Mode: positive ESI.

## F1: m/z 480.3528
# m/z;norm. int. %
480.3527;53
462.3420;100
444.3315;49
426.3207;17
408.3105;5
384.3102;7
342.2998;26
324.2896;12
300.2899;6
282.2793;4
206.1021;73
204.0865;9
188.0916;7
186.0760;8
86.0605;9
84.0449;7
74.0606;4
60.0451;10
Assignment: Main product ions: 462.3420 C24H48NO7+, 444.3315 C24H46NO6+, 206.1021 C8H16NO5+. Ion C24H50NO8+, likely [M+H]+ of C24H49NO8; structure open. Elutes at 6.9 min.

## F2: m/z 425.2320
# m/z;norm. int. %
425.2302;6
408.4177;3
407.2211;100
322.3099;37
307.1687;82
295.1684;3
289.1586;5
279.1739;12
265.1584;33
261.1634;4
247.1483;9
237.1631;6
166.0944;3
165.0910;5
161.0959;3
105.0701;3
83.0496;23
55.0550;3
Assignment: Assigned ions: 407.2211 C26H31O4+, 307.1687 C21H23O2+, 265.1584 C19H21O+. Composition C26H33O5+; not identified further. Elutes at 8.0 min.

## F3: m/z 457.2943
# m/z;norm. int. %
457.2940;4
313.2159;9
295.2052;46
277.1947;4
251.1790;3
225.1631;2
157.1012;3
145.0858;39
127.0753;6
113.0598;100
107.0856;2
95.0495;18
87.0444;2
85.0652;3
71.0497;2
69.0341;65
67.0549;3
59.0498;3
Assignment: Fragments: 295.2052 C21H27O+, 145.0858 C7H13O3+, 113.0598 C6H9O2+, 69.0341 C4H5O+. Composition C28H41O5+; not identified further. Class: Steroids and steroid derivatives. Elutes at 7.2 min.

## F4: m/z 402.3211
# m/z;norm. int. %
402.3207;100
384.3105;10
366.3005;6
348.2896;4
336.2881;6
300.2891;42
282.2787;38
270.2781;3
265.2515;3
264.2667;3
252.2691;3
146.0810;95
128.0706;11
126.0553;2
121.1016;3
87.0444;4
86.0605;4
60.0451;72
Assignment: Fragments: 146.0810 C6H12NO3+, 60.0451 C2H6NO+. Tentative composition C22H44NO5+. Elutes at 7.3 min.

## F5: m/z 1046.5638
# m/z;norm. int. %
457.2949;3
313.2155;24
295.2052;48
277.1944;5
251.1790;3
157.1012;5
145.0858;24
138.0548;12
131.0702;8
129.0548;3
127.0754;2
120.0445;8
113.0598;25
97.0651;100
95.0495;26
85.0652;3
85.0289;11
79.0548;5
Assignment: Fragment formulas: 313.2155 C21H29O2+, 295.2052 C21H27O+, 145.0858 C7H13O3+, 113.0598 C6H9O2+, 97.0651 C6H9O+, 95.0495 C6H7O+. Composition C55H84NO18+; not identified further. Class: Steroids and steroid derivatives. Elutes at 7.9 min.

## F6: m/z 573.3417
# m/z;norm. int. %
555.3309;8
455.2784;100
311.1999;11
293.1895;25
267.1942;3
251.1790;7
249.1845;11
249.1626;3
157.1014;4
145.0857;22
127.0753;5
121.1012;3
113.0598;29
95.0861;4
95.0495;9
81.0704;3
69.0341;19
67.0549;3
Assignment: Assigned ions: 455.2784 C28H39O5+, 311.1999 C21H27O2+, 293.1895 C21H25O+, 145.0857 C7H13O3+, 113.0598 C6H9O2+, 69.0341 C4H5O+. Composition C33H49O8+; not identified further. Class: Steroids and steroid derivatives. Elutes at 7.8 min.

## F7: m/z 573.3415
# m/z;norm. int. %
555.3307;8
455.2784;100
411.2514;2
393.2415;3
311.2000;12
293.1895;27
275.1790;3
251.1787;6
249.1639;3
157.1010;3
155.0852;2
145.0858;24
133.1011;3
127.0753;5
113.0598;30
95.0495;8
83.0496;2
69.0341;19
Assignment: Assigned ions: 455.2784 C28H39O5+, 113.0598 C6H9O2+. Composition C33H49O8+; not identified further. Class: Steroids and steroid derivatives. Elutes at 7.2 min.

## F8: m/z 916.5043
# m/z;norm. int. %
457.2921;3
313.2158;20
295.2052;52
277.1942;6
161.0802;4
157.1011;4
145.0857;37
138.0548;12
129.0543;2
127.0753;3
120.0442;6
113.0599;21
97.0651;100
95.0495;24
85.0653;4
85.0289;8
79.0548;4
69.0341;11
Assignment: Assigned ions: 295.2052 C21H27O+, 145.0857 C7H13O3+, 97.0651 C6H9O+, 95.0495 C6H7O+. Composition C49H74NO15+; not identified further. Class: Steroids and steroid derivatives. Elutes at 8.0 min.

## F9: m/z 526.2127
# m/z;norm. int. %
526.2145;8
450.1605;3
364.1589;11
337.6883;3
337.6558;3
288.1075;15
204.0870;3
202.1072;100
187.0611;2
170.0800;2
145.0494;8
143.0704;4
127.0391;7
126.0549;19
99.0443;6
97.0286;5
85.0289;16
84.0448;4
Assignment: Main product ions: 202.1072 C9H16NO4+, 126.0549 C6H8NO2+. Tentative composition C21H36NO14+. Elutes at 7.2 min.

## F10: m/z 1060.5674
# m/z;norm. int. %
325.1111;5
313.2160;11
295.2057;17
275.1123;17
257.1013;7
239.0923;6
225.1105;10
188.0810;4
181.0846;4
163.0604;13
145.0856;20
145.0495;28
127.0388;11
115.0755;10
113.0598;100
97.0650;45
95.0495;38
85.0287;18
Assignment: Assigned ions: 113.0598 C6H9O2+, 97.0650 C6H9O+, 95.0495 C6H7O+. Ion C52H86NO21+, likely [M+NH4]+ of C52H82O21; structure open. Elutes at 7.1 min.

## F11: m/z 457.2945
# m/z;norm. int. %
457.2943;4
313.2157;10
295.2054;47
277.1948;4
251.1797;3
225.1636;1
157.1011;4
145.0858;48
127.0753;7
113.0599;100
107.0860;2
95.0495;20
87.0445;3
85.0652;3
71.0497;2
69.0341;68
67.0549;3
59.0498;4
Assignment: Fragment formulas: 113.0599 C6H9O2+, 69.0341 C4H5O+. Composition C28H41O5+; not identified further. Class: Steroids and steroid derivatives. Elutes at 8.1 min.

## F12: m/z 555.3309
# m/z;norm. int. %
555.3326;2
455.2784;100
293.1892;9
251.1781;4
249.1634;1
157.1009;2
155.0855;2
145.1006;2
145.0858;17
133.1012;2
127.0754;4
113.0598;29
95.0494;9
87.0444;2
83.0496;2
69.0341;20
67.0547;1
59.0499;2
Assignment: Composition C33H47O7+; not identified further. Another ion of the same compound would help confirm this. Elutes at 6.9 min.

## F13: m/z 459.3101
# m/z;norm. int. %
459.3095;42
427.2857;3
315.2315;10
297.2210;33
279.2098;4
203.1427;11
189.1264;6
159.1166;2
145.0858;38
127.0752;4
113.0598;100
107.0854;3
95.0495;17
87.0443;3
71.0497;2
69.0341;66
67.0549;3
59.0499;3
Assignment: Main product ions: 297.2210 C21H29O+, 203.1427 C14H19O+, 145.0858 C7H13O3+, 113.0598 C6H9O2+, 95.0495 C6H7O+, 69.0341 C4H5O+. Composition C28H43O5+; not identified further. Class: Steroids and steroid derivatives. Elutes at 7.2 min.

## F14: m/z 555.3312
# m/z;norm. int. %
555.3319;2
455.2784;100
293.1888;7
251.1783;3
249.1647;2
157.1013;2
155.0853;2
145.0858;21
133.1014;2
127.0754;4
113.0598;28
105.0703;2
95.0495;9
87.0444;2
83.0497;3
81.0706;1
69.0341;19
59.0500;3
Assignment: Composition C33H47O7+; not identified further. Another ion of the same compound would help confirm this. Elutes at 7.7 min.

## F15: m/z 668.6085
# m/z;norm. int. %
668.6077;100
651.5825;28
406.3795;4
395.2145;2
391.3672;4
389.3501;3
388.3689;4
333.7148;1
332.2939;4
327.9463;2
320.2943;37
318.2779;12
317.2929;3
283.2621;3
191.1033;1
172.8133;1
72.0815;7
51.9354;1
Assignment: The ion is best explained as C43H78N3O2+. Elutes at 7.9 min.

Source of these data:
Source: Stapelia
MS platform: Orbitrap Fusion
Run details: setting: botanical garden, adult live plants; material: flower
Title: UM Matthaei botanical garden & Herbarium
